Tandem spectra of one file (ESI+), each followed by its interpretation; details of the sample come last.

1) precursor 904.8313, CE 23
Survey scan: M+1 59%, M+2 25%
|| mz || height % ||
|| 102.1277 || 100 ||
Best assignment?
Ion formula C57H110NO6+; adduct and structure open. It comes off at 11.4 min.

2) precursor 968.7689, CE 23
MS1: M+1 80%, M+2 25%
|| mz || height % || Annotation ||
|| 102.1280 || 10 ||  ||
|| 107.0858 || 4 || C8H11+ ||
|| 131.0856 || 5 || C10H11+ ||
|| 173.1326 || 6 || C13H17+ ||
|| 211.1487 || 5 || C16H19+ ||
|| 228.9586 || 6 ||  ||
|| 228.9720 || 6 ||  ||
|| 293.2263 || 6 || C22H29+ ||
|| 311.2386 || 4 ||  ||
|| 313.2743 || 11 || C19H37O3+ ||
|| 623.5028 || 100 || C41H67O4+ ||
|| 695.5034 || 13 || C47H67O4+ ||
|| 900.7085 || 5 || C58H94NO6+ (loss of C5H8) ||
|| 901.7269 || 11 || C59H97O6+ (loss of C4H5N) ||
Annotation?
Ion formula C63H102NO6+; adduct and structure open. It comes off at 11.5 min.

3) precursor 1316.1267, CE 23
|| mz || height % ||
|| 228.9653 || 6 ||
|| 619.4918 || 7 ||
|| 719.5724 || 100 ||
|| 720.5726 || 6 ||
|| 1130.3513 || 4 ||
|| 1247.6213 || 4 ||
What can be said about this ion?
Unknown. It comes off at 11.7 min.

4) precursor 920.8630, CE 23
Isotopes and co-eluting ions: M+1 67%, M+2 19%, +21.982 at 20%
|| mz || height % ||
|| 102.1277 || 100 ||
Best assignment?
Ion formula C58H114NO6+; adduct and structure open. It comes off at 12.0 min.

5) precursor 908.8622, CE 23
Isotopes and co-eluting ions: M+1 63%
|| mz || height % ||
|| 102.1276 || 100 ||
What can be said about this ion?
Ion formula C57H114NO6+; adduct and structure open. It comes off at 12.1 min.

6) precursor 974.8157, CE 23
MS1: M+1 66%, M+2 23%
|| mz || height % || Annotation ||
|| 102.1278 || 23 ||  ||
|| 109.1015 || 7 || C8H13+ ||
|| 121.1012 || 6 || C9H13+ ||
|| 228.9597 || 7 ||  ||
|| 311.2374 || 6 || C22H31O+ ||
|| 623.5057 || 8 ||  ||
|| 627.5356 || 8 || C41H71O4+ ||
|| 629.5497 || 100 || C41H73O4+ ||
|| 649.5181 || 8 || C43H69O4+ ||
|| 651.5339 || 16 || C43H71O4+ ||
|| 653.5509 || 13 || C43H73O4+ ||
|| 673.5190 || 20 || C45H69O4+ ||
|| 701.5480 || 9 || C47H73O4+ ||
|| 906.7568 || 16 ||  ||
Identity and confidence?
Ion formula C63H108NO6+; adduct and structure open. Likely class: Glycerolipids. It comes off at 12.2 min.

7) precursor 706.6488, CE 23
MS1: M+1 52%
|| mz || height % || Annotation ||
|| 99.1012 || 10 ||  ||
|| 114.9872 || 10 ||  ||
|| 184.0735 || 38 ||  ||
|| 202.0889 || 21 ||  ||
|| 280.0891 || 11 ||  ||
|| 369.3506 || 100 || C27H45+ ||
|| 398.7400 || 13 ||  ||
|| 624.6639 || 13 ||  ||
|| 645.9016 || 11 ||  ||
Which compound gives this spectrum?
Lipid: CE 21:3 (C48H80O2, [M+NH4]+). It comes off at 12.3 min.

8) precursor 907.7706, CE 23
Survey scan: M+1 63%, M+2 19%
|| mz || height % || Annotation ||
|| 603.5343 || 1 || C39H71O4+ ||
|| 625.5155 || 6 || C39H70NaO4+ ||
|| 650.5224 || 1 ||  ||
|| 907.7702 || 100 || precursor ||
Annotation?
Tentative composition C57H104NaO6+. It comes off at 12.4 min.

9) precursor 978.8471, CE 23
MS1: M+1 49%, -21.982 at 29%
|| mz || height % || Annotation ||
|| 102.1277 || 30 ||  ||
|| 313.2529 || 9 || C22H33O+ ||
|| 339.2903 || 8 ||  ||
|| 603.5345 || 26 || C39H71O4+ ||
|| 627.5363 || 23 ||  ||
|| 629.5496 || 25 || C41H73O4+ ||
|| 631.5648 || 62 || C41H75O4+ ||
|| 651.5341 || 46 || C43H71O4+ ||
|| 653.5485 || 26 || C43H73O4+ ||
|| 655.5651 || 26 || C43H75O4+ ||
|| 677.5496 || 17 || C45H73O4+ ||
|| 679.5650 || 100 || C45H75O4+ ||
|| 705.5807 || 11 || C47H77O4+ ||
|| 961.8179 || 14 ||  ||
Annotation?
Ion formula C63H112NO6+; adduct and structure open. It comes off at 12.5 min.

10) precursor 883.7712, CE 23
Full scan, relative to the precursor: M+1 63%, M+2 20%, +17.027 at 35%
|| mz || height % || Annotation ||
|| 577.5184 || 1 || C37H69O4+ ||
|| 579.5329 || 1 ||  ||
|| 599.5005 || 2 || C37H68NaO4+ ||
|| 601.5157 || 2 || C37H70NaO4+ ||
|| 627.5312 || 2 || C39H72NaO4+ ||
|| 883.7701 || 100 || precursor ||
What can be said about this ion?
Ion C55H104NaO6+, likely [M+Na]+ of C55H104O6; structure open. Likely class: Glycerolipids. It comes off at 12.6 min.

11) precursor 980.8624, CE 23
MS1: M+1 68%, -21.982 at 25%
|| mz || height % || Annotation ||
|| 102.1277 || 100 ||  ||
|| 228.9682 || 33 ||  ||
|| 339.2905 || 14 ||  ||
|| 605.5498 || 45 || C39H73O4+ ||
|| 629.5488 || 59 || C41H73O4+ ||
|| 631.5662 || 33 || C41H75O4+ ||
|| 633.5807 || 42 || C41H77O4+ ||
|| 653.5475 || 46 ||  ||
|| 655.5640 || 59 || C43H75O4+ ||
|| 657.5823 || 22 || C43H77O4+ ||
|| 679.5646 || 81 || C45H75O4+ ||
|| 681.5805 || 88 || C45H77O4+ ||
|| 707.5953 || 16 || C47H79O4+ ||
|| 963.8367 || 16 || C63H111O6+ (loss of NH3) ||
Annotation?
Ion formula C63H114NO6+; adduct and structure open. It comes off at 12.8 min.

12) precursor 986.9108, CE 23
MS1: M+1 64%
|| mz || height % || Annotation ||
|| 191.8510 || 4 ||  ||
|| 196.1885 || 4 ||  ||
|| 202.0890 || 8 ||  ||
|| 228.9650 || 12 ||  ||
|| 265.2527 || 6 || C18H33O+ ||
|| 577.5192 || 26 || C37H69O4+ ||
|| 579.5338 || 5 || C37H71O4+ ||
|| 605.5497 || 87 || C39H73O4+ ||
|| 633.5814 || 6 || C41H77O4+ ||
|| 661.6089 || 5 ||  ||
|| 689.6432 || 100 || C45H85O4+ ||
|| 691.6586 || 97 || C45H87O4+ ||
|| 692.6615 || 5 ||  ||
|| 717.6762 || 26 || C47H89O4+ ||
Best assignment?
Tentative composition C63H120NO6+. It comes off at 14.2 min.

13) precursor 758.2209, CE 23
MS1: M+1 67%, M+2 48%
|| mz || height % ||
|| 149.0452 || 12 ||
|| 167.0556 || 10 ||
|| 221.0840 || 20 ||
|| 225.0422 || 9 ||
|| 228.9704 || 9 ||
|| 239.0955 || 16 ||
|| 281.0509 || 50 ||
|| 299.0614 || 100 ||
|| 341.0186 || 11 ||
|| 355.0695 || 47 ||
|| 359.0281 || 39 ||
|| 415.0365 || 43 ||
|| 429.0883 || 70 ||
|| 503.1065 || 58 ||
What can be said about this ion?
Unknown. It comes off at 19.5 min.

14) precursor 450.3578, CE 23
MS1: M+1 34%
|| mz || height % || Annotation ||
|| 57.0698 || 49 || C4H9+ ||
|| 71.0856 || 49 || C5H11+ ||
|| 81.0699 || 100 || C6H9+ ||
|| 85.1013 || 35 || C6H13+ ||
|| 95.0854 || 40 || C7H11+ ||
|| 99.0807 || 21 || C6H11O+ ||
|| 109.1012 || 18 || C8H13+ ||
|| 127.1117 || 47 || C8H15O+ ||
|| 137.1325 || 16 || C10H17+ ||
|| 155.1432 || 67 || C10H19O+ ||
|| 183.1742 || 35 || C12H23O+ ||
|| 211.2052 || 16 || C14H27O+ ||
|| 228.9630 || 41 ||  ||
|| 363.7900 || 16 ||  ||
Annotation?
Tentative composition C27H48NO4+. It comes off at 19.8 min.

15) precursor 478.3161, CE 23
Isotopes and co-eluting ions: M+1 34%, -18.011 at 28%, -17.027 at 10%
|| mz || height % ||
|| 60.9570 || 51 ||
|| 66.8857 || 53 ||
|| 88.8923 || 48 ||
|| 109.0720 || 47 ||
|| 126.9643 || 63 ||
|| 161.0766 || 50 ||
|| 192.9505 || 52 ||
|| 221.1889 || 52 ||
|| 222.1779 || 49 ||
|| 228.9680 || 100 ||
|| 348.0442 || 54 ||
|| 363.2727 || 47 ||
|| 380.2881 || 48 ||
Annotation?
No annotation. It comes off at 20.5 min.

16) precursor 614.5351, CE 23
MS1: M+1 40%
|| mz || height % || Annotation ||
|| 65.9602 || 21 ||  ||
|| 86.0723 || 24 ||  ||
|| 87.8793 || 22 ||  ||
|| 93.8969 || 22 ||  ||
|| 133.0863 || 36 ||  ||
|| 228.9647 || 38 ||  ||
|| 246.8375 || 22 ||  ||
|| 285.0408 || 26 ||  ||
|| 369.2993 || 27 || C22H41O4+ ||
|| 373.7634 || 22 ||  ||
|| 397.3336 || 38 ||  ||
|| 425.3631 || 100 || C26H49O4+ (loss of C10H23NO2) ||
|| 453.3933 || 72 || C28H53O4+ (loss of C8H19NO2) ||
|| 600.6354 || 25 ||  ||
What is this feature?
Ion C36H72NO6+, likely [M+NH4]+ of C36H68O6; structure open. Likely class: Glycerolipids. It comes off at 20.9 min.

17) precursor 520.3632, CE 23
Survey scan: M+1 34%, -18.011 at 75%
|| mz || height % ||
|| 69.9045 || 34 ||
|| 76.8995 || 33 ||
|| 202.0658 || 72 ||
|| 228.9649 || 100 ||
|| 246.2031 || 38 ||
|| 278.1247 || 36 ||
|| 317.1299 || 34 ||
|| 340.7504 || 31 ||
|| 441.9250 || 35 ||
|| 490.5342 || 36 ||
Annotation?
No confident match or formula. It comes off at 20.9 min.

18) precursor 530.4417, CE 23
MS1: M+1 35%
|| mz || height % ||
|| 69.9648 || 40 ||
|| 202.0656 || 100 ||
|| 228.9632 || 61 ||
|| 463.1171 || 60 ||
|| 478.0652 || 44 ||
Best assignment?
No annotation. It comes off at 22.3 min.

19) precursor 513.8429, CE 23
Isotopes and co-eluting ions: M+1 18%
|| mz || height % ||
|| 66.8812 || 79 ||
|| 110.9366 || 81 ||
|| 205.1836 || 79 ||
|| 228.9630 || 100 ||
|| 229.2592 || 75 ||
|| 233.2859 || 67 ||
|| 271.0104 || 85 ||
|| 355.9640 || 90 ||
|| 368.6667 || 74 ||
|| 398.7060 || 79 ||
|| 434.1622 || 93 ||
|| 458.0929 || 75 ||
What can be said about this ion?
No annotation. It comes off at 22.5 min.

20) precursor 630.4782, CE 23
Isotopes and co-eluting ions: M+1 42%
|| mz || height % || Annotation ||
|| 71.0854 || 23 || C5H11+ ||
|| 89.0597 || 87 || C4H9O2+ ||
|| 117.1235 || 19 ||  ||
|| 133.0862 || 100 || C6H13O3+ ||
|| 177.1130 || 34 || C8H17O4+ ||
|| 202.0892 || 33 ||  ||
|| 221.1388 || 20 || C10H21O5+ ||
|| 228.9676 || 43 ||  ||
|| 243.2321 || 24 || C15H31O2+ ||
|| 287.2588 || 30 || C17H35O3+ ||
|| 436.9186 || 19 ||  ||
|| 459.2810 || 31 || C20H43O11+ (loss of C11H25N) ||
|| 613.4517 || 53 || C31H65O11+ (loss of NH3) ||
|| 630.4788 || 33 || precursor ||
Best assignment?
Ion C31H68NO11+, likely [M+NH4]+ of C31H64O11; structure open. Likely class: Organooxygen compounds. It comes off at 26.6 min.
Chance of each structure for C31H64O11 [M+NH4]+: CCCCCCCCCCCOCCOCCOCCOCCOCCOCCOCCOCCOCCOCCO (51%); something else (49%)

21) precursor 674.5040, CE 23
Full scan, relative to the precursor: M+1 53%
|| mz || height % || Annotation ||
|| 83.0071 || 15 ||  ||
|| 85.1012 || 24 || C6H13+ ||
|| 89.0597 || 78 || C4H9O2+ ||
|| 133.0859 || 100 || C6H13O3+ ||
|| 177.1120 || 22 || C8H17O4+ ||
|| 243.2320 || 24 || C15H31O2+ ||
|| 322.3015 || 16 ||  ||
|| 364.7153 || 15 ||  ||
|| 435.0268 || 17 ||  ||
|| 586.0300 || 14 ||  ||
|| 657.4785 || 40 || C33H69O12+ (loss of NH3) ||
|| 674.5048 || 38 || precursor ||
Best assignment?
Ion C33H72NO12+, likely [M+NH4]+ of C33H68O12; structure open. It comes off at 26.6 min.
Chance of each structure for C33H68O12 [M+NH4]+: CCCCCCCCCCCOCCOCCOCCOCCOCCOCCOCCOCCOCCOCCOCCO (51%); something else (49%)

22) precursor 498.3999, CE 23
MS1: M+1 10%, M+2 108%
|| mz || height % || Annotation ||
|| 80.9371 || 22 ||  ||
|| 89.0598 || 64 || C4H9O2+ ||
|| 133.0858 || 74 || C6H13O3+ ||
|| 177.1123 || 48 || C8H17O4+ ||
|| 228.9665 || 47 ||  ||
|| 231.2914 || 28 ||  ||
|| 243.2316 || 28 || C15H31O2+ ||
|| 287.2591 || 25 ||  ||
|| 327.2003 || 40 || C14H31O8+ (loss of C11H25N) ||
|| 359.2097 || 25 ||  ||
|| 433.5170 || 25 ||  ||
|| 481.3730 || 100 || C25H53O8+ (loss of NH3) ||
Annotation?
Ion C25H56NO8+, likely [M+NH4]+ of C25H52O8; structure open. It comes off at 26.7 min.
Chance of each structure for C25H52O8 [M+NH4]+: CCCCCCCCCCCOCCOCCOCCOCCOCCOCCOCCO (51%); something else (49%)

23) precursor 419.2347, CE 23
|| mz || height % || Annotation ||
|| 202.0659 || 5 ||  ||
|| 202.0891 || 5 ||  ||
|| 307.1094 || 26 || C16H20O4P+ (loss of C8H16) ||
|| 363.1719 || 100 || C20H28O4P+ (loss of C4H8) ||
|| 419.2354 || 10 || precursor ||
Identity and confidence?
Ion formula C24H36O4P+; adduct and structure open. Possibly formed in the source. It comes off at 26.8 min.

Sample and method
Source: Homo sapiens
MS platform: Thermo Orbitrap Exploris 240
Study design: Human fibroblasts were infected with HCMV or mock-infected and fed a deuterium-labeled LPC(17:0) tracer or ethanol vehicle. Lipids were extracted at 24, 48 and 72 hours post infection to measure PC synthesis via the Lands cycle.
Sample metadata: time: 24 hours post infection; material: cultured fibroblast cells; treatment: HCMV infection (TB40/E-GFP); strain: HFF-hTERT fibroblasts; sample source: Primary human fibroblast cells (HFF)
Study: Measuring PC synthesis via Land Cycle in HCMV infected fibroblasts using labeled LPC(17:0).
